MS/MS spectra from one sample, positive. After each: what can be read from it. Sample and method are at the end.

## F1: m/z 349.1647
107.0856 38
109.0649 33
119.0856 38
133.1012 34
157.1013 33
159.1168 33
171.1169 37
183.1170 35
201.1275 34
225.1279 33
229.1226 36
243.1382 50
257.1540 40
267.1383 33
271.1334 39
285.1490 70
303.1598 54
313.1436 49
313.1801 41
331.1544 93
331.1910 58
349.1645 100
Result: The ion is C19H25O6+. Retention 390 s.
Fragment ions: 349.1645 precursor | 331.1544 C19H23O5+ (H2O lost) | 313.1436 C19H21O4+ (2 H2O lost) | 303.1598 C18H23O4+ (CH2O2 lost) | 285.1490 C18H21O3+ (CH2O2 + H2O lost) | 271.1334 C17H19O3+ (C2H6O3 lost) | 267.1383 C18H19O2+ (CH6O4 lost) | 257.1540 C17H21O2+ (C2H4O4 lost) | 243.1382 C16H19O2+ | 229.1226 C15H17O2+ | 225.1279 C16H17O+ | 201.1275 C14H17O+ | 183.1170 C14H15+ | 171.1169 C13H15+ | 159.1168 C12H15+ | 157.1013 C12H13+ | 133.1012 C10H13+ | 119.0856 C9H11+ | 109.0649 C7H9O+ | 107.0856 C8H11+

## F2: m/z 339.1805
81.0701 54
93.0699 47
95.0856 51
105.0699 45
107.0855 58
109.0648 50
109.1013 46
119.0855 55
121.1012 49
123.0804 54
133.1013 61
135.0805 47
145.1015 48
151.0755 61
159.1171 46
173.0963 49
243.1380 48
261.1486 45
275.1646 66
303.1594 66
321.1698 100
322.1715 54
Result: The ion is C18H27O6+. Retention 437 s.
Fragment ions: 321.1698 C18H25O5+ (H2O lost) | 303.1594 C18H23O4+ (2 H2O lost) | 275.1646 C17H23O3+ (CH2O2 + H2O lost) | 261.1486 C16H21O3+ (C2H6O3 lost) | 243.1380 C16H19O2+ (C2H8O4 lost) | 173.0963 C12H13O+ | 159.1171 C12H15+ | 151.0755 C9H11O2+ | 145.1015 C11H13+ | 135.0805 C9H11O+ | 133.1013 C10H13+ | 123.0804 C8H11O+ | 121.1012 C9H13+ | 119.0855 C9H11+ | 109.1013 C8H13+ | 109.0648 C7H9O+ | 107.0855 C8H11+ | 105.0699 C8H9+ | 95.0856 C7H11+ | 93.0699 C7H9+ | 81.0701 C6H9+

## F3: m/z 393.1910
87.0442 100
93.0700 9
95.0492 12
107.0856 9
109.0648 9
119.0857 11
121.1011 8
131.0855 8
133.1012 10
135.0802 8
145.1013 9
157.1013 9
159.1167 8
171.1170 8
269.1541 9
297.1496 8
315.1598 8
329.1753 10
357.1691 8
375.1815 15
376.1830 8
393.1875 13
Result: The ion is C21H29O7+. Retention 441 s.
Fragment ions: 393.1875 precursor | 375.1815 C21H27O6+ (H2O lost) | 357.1691 C21H25O5+ (2 H2O lost) | 329.1753 C20H25O4+ (CH2O2 + H2O lost) | 315.1598 C19H23O4+ (C2H6O3 lost) | 297.1496 C19H21O3+ (C2H8O4 lost) | 269.1541 C18H21O2+ | 171.1170 C13H15+ | 159.1167 C12H15+ | 157.1013 C12H13+ | 145.1013 C11H13+ | 135.0802 C9H11O+ | 133.1012 C10H13+ | 131.0855 C10H11+ | 121.1011 C9H13+ | 119.0857 C9H11+ | 109.0648 C7H9O+ | 107.0856 C8H11+ | 95.0492 C6H7O+ | 93.0700 C7H9+ | 87.0442 C4H7O2+

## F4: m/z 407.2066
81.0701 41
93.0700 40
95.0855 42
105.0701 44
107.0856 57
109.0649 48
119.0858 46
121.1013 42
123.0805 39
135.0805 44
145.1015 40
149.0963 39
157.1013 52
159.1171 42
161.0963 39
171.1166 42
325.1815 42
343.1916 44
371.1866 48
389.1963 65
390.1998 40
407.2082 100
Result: The ion is C22H31O7+. Retention 443 s.
Fragment ions: 407.2082 precursor | 389.1963 C22H29O6+ (H2O lost) | 371.1866 C22H27O5+ (2 H2O lost) | 343.1916 C21H27O4+ (CH2O2 + H2O lost) | 171.1166 C13H15+ | 161.0963 C11H13O+ | 159.1171 C12H15+ | 157.1013 C12H13+ | 149.0963 C10H13O+ | 145.1015 C11H13+ | 135.0805 C9H11O+ | 123.0805 C8H11O+ | 121.1013 C9H13+ | 119.0858 C9H11+ | 109.0649 C7H9O+ | 107.0856 C8H11+ | 105.0701 C8H9+ | 95.0855 C7H11+ | 93.0700 C7H9+ | 81.0701 C6H9+

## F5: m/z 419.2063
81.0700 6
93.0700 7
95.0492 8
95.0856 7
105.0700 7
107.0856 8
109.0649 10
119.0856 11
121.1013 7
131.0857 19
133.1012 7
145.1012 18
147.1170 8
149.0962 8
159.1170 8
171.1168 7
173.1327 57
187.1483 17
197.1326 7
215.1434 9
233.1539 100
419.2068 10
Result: The ion is C23H31O7+. Retention 457 s.
Fragment ions: 419.2068 precursor | 233.1539 C15H21O2+ | 215.1434 C15H19O+ | 197.1326 C15H17+ | 187.1483 C14H19+ | 173.1327 C13H17+ | 171.1168 C13H15+ | 159.1170 C12H15+ | 149.0962 C10H13O+ | 147.1170 C11H15+ | 145.1012 C11H13+ | 133.1012 C10H13+ | 131.0857 C10H11+ | 121.1013 C9H13+ | 119.0856 C9H11+ | 109.0649 C7H9O+ | 107.0856 C8H11+ | 105.0700 C8H9+ | 95.0856 C7H11+ | 95.0492 C6H7O+ | 93.0700 C7H9+ | 81.0700 C6H9+

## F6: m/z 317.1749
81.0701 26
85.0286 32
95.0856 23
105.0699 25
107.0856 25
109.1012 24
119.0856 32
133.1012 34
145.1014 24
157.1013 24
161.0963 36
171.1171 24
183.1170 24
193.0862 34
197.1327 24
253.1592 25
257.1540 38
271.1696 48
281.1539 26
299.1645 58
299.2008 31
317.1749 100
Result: The ion is C19H25O4+. Retention 499 s.
Fragment ions: 317.1749 precursor | 299.1645 C19H23O3+ (H2O lost) | 281.1539 C19H21O2+ (2 H2O lost) | 271.1696 C18H23O2+ (CH2O2 lost) | 257.1540 C17H21O2+ (C2H4O2 lost) | 253.1592 C18H21O+ (CH2O2 + H2O lost) | 197.1327 C15H17+ | 193.0862 C11H13O3+ | 183.1170 C14H15+ | 171.1171 C13H15+ | 161.0963 C11H13O+ | 157.1013 C12H13+ | 145.1014 C11H13+ | 133.1012 C10H13+ | 119.0856 C9H11+ | 109.1012 C8H13+ | 107.0856 C8H11+ | 105.0699 C8H9+ | 95.0856 C7H11+ | 85.0286 C4H5O2+ | 81.0701 C6H9+

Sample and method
Source given for the study: environmental samples
Instrument: Q Exactive
Study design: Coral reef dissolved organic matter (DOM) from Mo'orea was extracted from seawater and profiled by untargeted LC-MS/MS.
Material: seawater DOM (PPL extract)
Setting: coral reef, Mo'orea
Method: Q Exactive LC-MS/MS, PPL extract
Study: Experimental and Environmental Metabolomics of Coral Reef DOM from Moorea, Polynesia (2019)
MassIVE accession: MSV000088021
